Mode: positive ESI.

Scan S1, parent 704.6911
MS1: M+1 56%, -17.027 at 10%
Main peaks [above 25% of base peak]: 109.1010 [C8H13+], 95.0853 [C7H11+], 83.0854 [C6H11+], 97.1009 [C7H13+], 81.0697 [C6H9+], 123.1166 [C9H15+], 111.1166 [C8H15+], 263.2359 [C18H31O+], 245.2257 [C18H29+], 85.1010 [C6H13+]
Assignment: Ion formula C46H90NO3+; adduct and structure open. Retention 20.2 min. Collision energy 30.

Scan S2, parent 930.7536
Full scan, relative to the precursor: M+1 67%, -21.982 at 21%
Main peaks [above 25% of base peak]: 611.5027 [C40H67O4+], 201.1635 [C15H21+], 131.0852 [C10H11+], 327.2891 [C20H39O3+], 119.0852 [C9H11+], 117.0696 [C9H9+], 145.1010 [C11H13+], 133.1010 [C10H13+], 105.0696 [C8H9+], 159.1165 [C12H15+]
Assignment: triacylglycerol; TG 57:10; C60H96O6; [M+NH4]+. Retention 20.2 min. Collision energy 30.

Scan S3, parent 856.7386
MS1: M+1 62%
Main peaks [above 25% of base peak]: 559.4713 [C36H63O4+], 561.4874 [C36H65O4+], 95.0852 [C7H11+], 597.4872 [C39H65O4+], 563.5029 [C36H67O4+], 571.4713 [C37H63O4+], 121.1008 [C9H13+], 109.1008 [C8H13+], 557.4559 [C36H61O4+], 135.1166 [C10H15+]
Assignment: triacylglycerol; TG 51:5; C54H94O6; [M+NH4]+. Retention 20.4 min. Collision energy 30.

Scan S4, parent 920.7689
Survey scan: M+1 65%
Other peaks [below 25%]: 109.1009 [C8H13+], 131.0854 [C10H11+], 121.1009 [C9H13+], 337.2734 [C21H37O3+], 623.5032 [C41H67O4+], 621.4879 [C41H65O4+], 119.0852 [C9H11+] | Main peaks [above 25% of base peak]: 601.5187 [C39H69O4+], 201.1636 [C15H21+], 339.2892 [C21H39O3+]
Assignment: [M+NH4]+ of TG 56:8, C59H98O6 (rule-based lipid annotation). Retention 20.5 min. Collision energy 30.

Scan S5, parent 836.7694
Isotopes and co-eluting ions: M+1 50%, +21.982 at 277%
Other peaks [below 25%]: 102.1279, 549.4868 [C35H65O4+], 535.4722 [C34H63O4+], 285.2185, 825.3769, 692.9515, 95.0857 [C7H11+], 267.2107 [C20H27+], 774.3579 | Main peaks [above 25% of base peak]: 88.1119
Assignment: Ion formula C52H102NO6+; adduct and structure open. Retention 20.3 min. Collision energy 30.

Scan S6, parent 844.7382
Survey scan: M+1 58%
Main peaks [above 25% of base peak]: 547.4716 [C35H63O4+], 599.5031 [C39H67O4+], 95.0853 [C7H11+], 545.4563 [C35H61O4+], 549.4885, 559.4719 [C36H63O4+], 109.1009 [C8H13+], 585.4876 [C38H65O4+], 121.1009 [C9H13+], 135.1166 [C10H15+]
Assignment: triacylglycerol; TG 50:4; C53H94O6; [M+NH4]+. Sum composition; the individual chains are not resolved. Retention 20.5 min. Collision energy 30.

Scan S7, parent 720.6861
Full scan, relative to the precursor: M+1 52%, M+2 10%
Other peaks [below 25%]: 263.2368 [C18H31O+], 245.2268 [C18H29+], 95.0854 [C7H11+], 81.0697 [C6H9+], 123.1162 [C9H15+] | Main peaks [above 25% of base peak]: 97.1009 [C7H13+], 111.1167 [C8H15+], 83.0853 [C6H11+], 125.1323 [C9H17+], 85.1007 [C6H13+]
Assignment: Ion formula C46H90NO4+; adduct and structure open. Retention 20.5 min. Collision energy 30.

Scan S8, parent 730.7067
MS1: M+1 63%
Main peaks [above 25% of base peak]: 109.1013 [C8H13+], 339.2892 [C21H39O3+], 95.0852 [C7H11+], 88.1122, 123.1169 [C9H15+], 97.1011 [C7H13+], 463.9479, 540.4171, 102.1280, 583.0110
Assignment: The ion is best explained as C48H92NO3+. Retention 20.3 min. Collision energy 30.

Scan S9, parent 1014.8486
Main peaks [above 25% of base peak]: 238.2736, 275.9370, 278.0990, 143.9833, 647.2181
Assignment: Unassigned. Retention 20.3 min. Collision energy 30.

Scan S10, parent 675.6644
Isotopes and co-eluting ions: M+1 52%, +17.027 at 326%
Other peaks [below 25%]: 85.1011 [C6H13+], 71.0853 [C5H11+] | Main peaks [above 25% of base peak]: 109.1009 [C8H13+], 95.0853 [C7H11+], 83.0854 [C6H11+], 97.1009 [C7H13+], 81.0697 [C6H9+], 123.1166 [C9H15+], 111.1165 [C8H15+], 137.1322 [C10H17+]
Assignment: Ion formula probably C45H87O3+. This ion alone may not settle the call. Retention 20.4 min. Collision energy 30.

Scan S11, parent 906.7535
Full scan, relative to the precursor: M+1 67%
Main peaks [above 25% of base peak]: 587.5031 [C38H67O4+], 95.0853 [C7H11+], 121.1009 [C9H13+], 109.1009 [C8H13+], 201.1635 [C15H21+], 135.1167 [C10H15+], 131.0853 [C10H11+], 107.0853 [C8H11+], 119.0852 [C9H11+], 133.1010 [C10H13+]
Assignment: Lipid: TG 55:8 (C58H96O6, [M+NH4]+). Retention 20.3 min. Collision energy 30.

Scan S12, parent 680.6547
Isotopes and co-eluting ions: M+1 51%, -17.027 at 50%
Other peaks [below 25%]: 233.2260 [C17H29+], 251.2367 [C17H31O+], 88.1119, 135.1166 [C10H15+], 81.0697 [C6H9+] | Main peaks [above 25% of base peak]: 97.1009 [C7H13+], 111.1166 [C8H15+], 83.0854 [C6H11+], 125.1321 [C9H17+], 85.1010 [C6H13+]
Assignment: Likely formula C43H82O4 ([M+NH4]+, ion C43H86NO4+). Retention 20.4 min. Collision energy 30.

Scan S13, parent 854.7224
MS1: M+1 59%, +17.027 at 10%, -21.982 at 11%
Main peaks [above 25% of base peak]: 535.4719 [C34H63O4+], 95.0853 [C7H11+], 561.4875 [C36H65O4+], 121.1009 [C9H13+], 109.1009 [C8H13+], 135.1166 [C10H15+], 569.4560 [C37H61O4+], 131.0852 [C10H11+], 119.0853 [C9H11+], 91.0541 [C7H7+]
Assignment: triacylglycerol; TG 51:6; C54H92O6; [M+NH4]+. Retention 20.2 min. Collision energy 30.

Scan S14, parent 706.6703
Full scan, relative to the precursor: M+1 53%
Main peaks [above 25% of base peak]: 97.1012 [C7H13+], 111.1169 [C8H15+], 83.0855 [C6H11+], 245.2263 [C18H29+], 263.2367 [C18H31O+], 81.0697 [C6H9+], 95.0858 [C7H11+], 109.1008 [C8H13+], 121.1013 [C9H13+], 85.1010 [C6H13+]
Assignment: The ion is best explained as C45H88NO4+. Retention 20.3 min. Collision energy 30.

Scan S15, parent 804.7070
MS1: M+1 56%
Main peaks [above 25% of base peak]: 561.4872 [C36H65O4+], 519.4402 [C33H59O4+], 533.4561 [C34H61O4+], 547.4716 [C35H63O4+], 95.0853 [C7H11+], 121.1008 [C9H13+], 505.4249 [C32H57O4+], 135.1166 [C10H15+], 109.1009 [C8H13+], 97.1010 [C7H13+]
Assignment: triacylglycerol; TG 47:3; C50H90O6; [M+NH4]+. Sum composition; the individual chains are not resolved. Retention 20.3 min. Collision energy 30.

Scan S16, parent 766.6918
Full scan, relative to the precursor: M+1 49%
Other peaks [below 25%]: 495.4404 [C31H59O4+] | Main peaks [above 25% of base peak]: 507.4404 [C32H59O4+], 467.4092 [C29H55O4+], 563.5024 [C36H67O4+], 95.0853 [C7H11+], 479.4091 [C30H55O4+], 535.4719 [C34H63O4+], 591.5343 [C38H71O4+], 123.1165 [C9H15+], 81.0697 [C6H9+]
Assignment: triacylglycerol; TG 44:1; C47H88O6; [M+NH4]+. Retention 20.3 min. Collision energy 30.

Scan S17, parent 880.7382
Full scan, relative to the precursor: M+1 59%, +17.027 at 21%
Main peaks [above 25% of base peak]: 561.4872 [C36H65O4+], 95.0853 [C7H11+], 131.0853 [C10H11+], 135.1167 [C10H15+], 121.1009 [C9H13+], 109.1010 [C8H13+], 201.1634 [C15H21+], 325.2741, 589.5192 [C38H69O4+], 119.0852 [C9H11+]
Assignment: Lipid: TG 53:7 (C56H94O6, [M+NH4]+). Retention 20.4 min. Collision energy 30.

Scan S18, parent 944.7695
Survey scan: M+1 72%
Main peaks [above 25% of base peak]: 625.5184 [C41H69O4+], 131.0853 [C10H11+], 119.0853 [C9H11+], 201.1635 [C15H21+], 121.1008 [C9H13+], 133.1009 [C10H13+], 117.0696 [C9H9+], 109.1009 [C8H13+], 105.0696 [C8H9+], 145.1011 [C11H13+]
Assignment: [M+NH4]+ of TG 58:10, C61H98O6 (rule-based lipid annotation). Retention 20.3 min. Collision energy 30.

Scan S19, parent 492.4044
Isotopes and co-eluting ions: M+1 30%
Other peaks [below 25%]: 88.1118 [C5H14N+] | Main peaks [above 25% of base peak]: 102.1274 [C6H16N+]
Assignment: Ion formula probably C30H54NO4+. Retention 20.4 min. Collision energy 30.

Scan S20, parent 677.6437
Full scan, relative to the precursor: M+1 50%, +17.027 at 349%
Other peaks [below 25%]: 265.2523 [C18H33O+], 247.2419 [C18H31+], 95.0853 [C7H11+], 81.0697 [C6H9+], 139.1480 [C10H19+] | Main peaks [above 25% of base peak]: 97.1010 [C7H13+], 111.1166 [C8H15+], 83.0854 [C6H11+], 125.1322 [C9H17+], 85.1010 [C6H13+]
Assignment: Ion formula probably C44H85O4+. Retention 20.4 min. Collision energy 30.

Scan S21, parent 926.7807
Other peaks [below 25%]: 109.1010 [C8H13+], 121.1014 [C9H13+], 149.1335, 141.1798 | Main peaks [above 25% of base peak]: 102.1275 [C6H16N+], 589.5184 [C38H69O4+]
Assignment: Ion formula C56H105NNaO7+; adduct and structure open. This ion alone may not settle the call. Retention 20.4 min. Collision energy 30.

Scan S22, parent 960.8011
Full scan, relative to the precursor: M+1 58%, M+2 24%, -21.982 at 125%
Main peaks [above 25% of base peak]: 640.5395 [C42H72O4+•], 641.5396, 131.0857 [C10H11+], 119.0854 [C9H11+], 105.0695 [C8H9+], 121.1011 [C9H13+], 117.0694 [C9H9+], 133.1012 [C10H13+], 109.1011 [C8H13+], 639.5302
Assignment: Ion formula C62H106NO6+; adduct and structure open. Retention 20.5 min. Collision energy 30.

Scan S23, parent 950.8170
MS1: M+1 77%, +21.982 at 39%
Other peaks [below 25%]: 619.5658 [C40H75O4+], 109.1010 [C8H13+], 225.2636 | Main peaks [above 25% of base peak]: 102.1276
Assignment: Ion formula C61H108NO6+; adduct and structure open. Retention 20.2 min. Collision energy 30.

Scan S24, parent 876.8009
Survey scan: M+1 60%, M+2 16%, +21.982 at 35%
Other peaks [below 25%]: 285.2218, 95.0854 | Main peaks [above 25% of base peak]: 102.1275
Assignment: Ion formula C55H106NO6+; adduct and structure open. Retention 20.4 min. Collision energy 30.

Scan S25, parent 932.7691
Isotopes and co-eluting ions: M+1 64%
Main peaks [above 25% of base peak]: 613.5179 [C40H69O4+], 611.5028 [C40H67O4+], 119.0852 [C9H11+], 131.0852 [C10H11+], 121.1008 [C9H13+], 133.1009 [C10H13+], 109.1009 [C8H13+], 135.1165 [C10H15+], 105.0696 [C8H9+], 161.1322 [C12H17+]
Assignment: Level 3: TG 57:9 | C60H98O6 | [M+NH4]+. Retention 20.4 min. Collision energy 30.

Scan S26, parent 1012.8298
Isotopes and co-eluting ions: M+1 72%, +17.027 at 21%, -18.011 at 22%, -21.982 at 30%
Other peaks [below 25%]: 606.5555, 109.1006 [C8H13+], 265.2528 [C18H33O+], 591.5369, 123.1168 [C9H15+], 111.1164, 605.4246, 135.1169 | Main peaks [above 25% of base peak]: 605.5500 [C39H73O4+], 310.3100 [C20H40NO+]
Assignment: Likely formula C59H114NO9P ([M+H]+, ion C59H115NO9P+). Retention 20.2 min. Collision energy 30.
Candidates for C59H114NO9P [M+H]+, with the chance of each: CCCCCCCCC=CCCCCCCCC(=O)OC(COC(=O)CCCCCCCCCCCCCCCCC)COP(=O)(O)OCCNC(=O)CCCCCCCCCCCCCCCCC, p=0.45; CCCCCCCCC=CCCCCCCCCCCCCCCCC(=O)OC(COC(=O)CCCCCCCCC)COP(=O)(O)OCCNC(=O)CCCCCCCCCCCCCCCCC, p=0.03; not listed, p=0.52

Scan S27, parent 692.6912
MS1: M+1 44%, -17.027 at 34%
Other peaks [below 25%]: 361.3831 [C26H49+], 85.1010 [C6H13+] | Main peaks [above 25% of base peak]: 95.0854 [C7H11+], 109.1010 [C8H13+], 83.0855 [C6H11+], 97.1009 [C7H13+], 81.0697 [C6H9+], 123.1166 [C9H15+], 111.1165 [C8H15+], 137.1323 [C10H17+]
Assignment: Ion formula probably C45H90NO3+. Retention 20.4 min. Collision energy 30.

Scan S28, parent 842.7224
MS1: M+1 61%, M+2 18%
Main peaks [above 25% of base peak]: 549.4871 [C35H65O4+], 523.4716 [C33H63O4+], 583.4718 [C38H63O4+], 95.0853 [C7H11+], 299.2578 [C18H35O3+], 557.4559 [C36H61O4+], 109.1009 [C8H13+], 161.1321 [C12H17+], 121.1009 [C9H13+], 119.0851 [C9H11+]
Assignment: Level 3: TG 50:5 | C53H92O6 | [M+NH4]+. Sum composition; the individual chains are not resolved. Retention 20.3 min. Collision energy 30.

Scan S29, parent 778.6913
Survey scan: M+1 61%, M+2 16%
Main peaks [above 25% of base peak]: 519.4401 [C33H59O4+], 535.4718 [C34H63O4+], 481.4251 [C30H57O4+], 95.0853 [C7H11+], 493.4251 [C31H57O4+], 479.4090 [C30H55O4+], 109.1010 [C8H13+], 123.1165 [C9H15+], 561.4878 [C36H65O4+], 507.4405 [C32H59O4+]
Assignment: Lipid: TG 45:2 (C48H88O6, [M+NH4]+). Retention 20.2 min. Collision energy 30.

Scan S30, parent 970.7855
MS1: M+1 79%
Main peaks [above 25% of base peak]: 651.5345 [C43H71O4+], 121.1010 [C9H13+], 131.0854 [C10H11+], 201.1631 [C15H21+], 133.1009 [C10H13+], 145.1007 [C11H13+], 105.0695 [C8H9+], 119.0851 [C9H11+], 107.0854 [C8H11+], 147.1163 [C11H15+]
Assignment: Lipid: TG 60:11 (C63H100O6, [M+NH4]+). Only the total of carbons and double bonds is known. Retention 20.3 min. Collision energy 30.

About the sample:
Species: Caenorhabditis elegans
Acquired on: Thermo Orbitrap ID-X Tribrid
Sample: medium: NGM plates with OP50, 51 mM NaCl; material: whole worms (day 1 adults); genotype: wild type; method: positive mode lipidomics, C18; time: day 1 adult; chromatography: Reversed phase; Thermo Accucore Vanquish C18+ UHPLC (100 x 2.1mm, 1.5um)
Data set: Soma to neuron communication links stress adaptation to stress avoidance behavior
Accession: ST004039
